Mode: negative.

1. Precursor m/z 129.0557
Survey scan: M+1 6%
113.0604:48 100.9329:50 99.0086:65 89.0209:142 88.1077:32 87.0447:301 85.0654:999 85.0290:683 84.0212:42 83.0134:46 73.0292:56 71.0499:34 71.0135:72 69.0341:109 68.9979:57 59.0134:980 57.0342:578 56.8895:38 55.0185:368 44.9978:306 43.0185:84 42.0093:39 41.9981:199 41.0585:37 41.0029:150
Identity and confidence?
Ion formula C6H9O3-; adduct and structure open. RT = 137 s Collision energy 35.
Peak assignments: m/z 99.0086 C4H3O3- loss of C2H6 | m/z 87.0447 C4H7O2- loss of C2H2O | m/z 85.0654 C5H9O- loss of CO2 | m/z 85.0290 C4H5O2- loss of C2H4O | m/z 83.0134 C4H3O2- loss of C2H6O | m/z 73.0292 C3H5O2- loss of C3H4O | m/z 71.0135 C3H3O2- loss of C3H6O | m/z 69.0341 C4H5O- loss of C2H4O2 | m/z 68.9979 C3HO2- loss of C3H8O | m/z 59.0134 C2H3O2- loss of C4H6O | m/z 57.0342 C3H5O- loss of C3H4O2 | m/z 55.0185 C3H3O- loss of C3H6O2 | m/z 44.9978 CHO2- loss of C5H8O | m/z 43.0185 C2H3O- loss of C4H6O2 | m/z 41.0029 C2HO- loss of C4H8O2

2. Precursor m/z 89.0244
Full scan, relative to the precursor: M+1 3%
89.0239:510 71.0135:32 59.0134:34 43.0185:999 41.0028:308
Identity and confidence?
Ion formula C3H5O3-; adduct and structure open. RT = 137 s Collision energy 35.
Peak assignments: m/z 89.0239 precursor | m/z 43.0185 C2H3O- loss of CH2O2 | m/z 41.0028 C2HO- loss of CH4O2

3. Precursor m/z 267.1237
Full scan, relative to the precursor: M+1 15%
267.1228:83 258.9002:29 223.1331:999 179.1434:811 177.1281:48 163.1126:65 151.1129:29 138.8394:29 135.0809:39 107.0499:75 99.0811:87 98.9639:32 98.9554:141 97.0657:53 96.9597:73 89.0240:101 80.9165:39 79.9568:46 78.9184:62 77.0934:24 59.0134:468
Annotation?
Likely formula C14H20O5 ([M-H]-, ion C14H19O5-). RT = 139 s Collision energy 35.
Chance of each structure for C14H20O5 [M-H]-: CCCCCc1oc(CCC(=O)O)c(C(=O)O)c1C 43% | 2-(2-carboxyethyl)-4,5-dipropylfuran-3-carboxylic acid, CCCc1oc(CCC(=O)O)c(C(=O)O)c1CCC 4% | none of these 53%
Peak assignments: m/z 267.1228 precursor | m/z 223.1331 C13H19O3- loss of CO2 | m/z 179.1434 C12H19O- loss of C2O4 | m/z 177.1281 C12H17O- loss of C2H2O4 | m/z 163.1126 C11H15O- loss of C3H4O4 | m/z 107.0499 C7H7O- loss of C7H12O4 | m/z 99.0811 C6H11O- loss of C8H8O4 | m/z 97.0657 C6H9O- loss of C8H10O4 | m/z 89.0240 C3H5O3- loss of C11H14O2 | m/z 59.0134 C2H3O2-

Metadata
Organism or sample type: Homo sapiens
MS platform: Thermo Orbitrap Fusion Lumos Tribrid
Treatment: CD19 CAR T cell therapy
Method: HILIC negative
Clinical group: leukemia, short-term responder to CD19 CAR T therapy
Material: bone marrow serum
Time: day 28 after CAR T infusion
Sample: outcome: Short term responders
Project: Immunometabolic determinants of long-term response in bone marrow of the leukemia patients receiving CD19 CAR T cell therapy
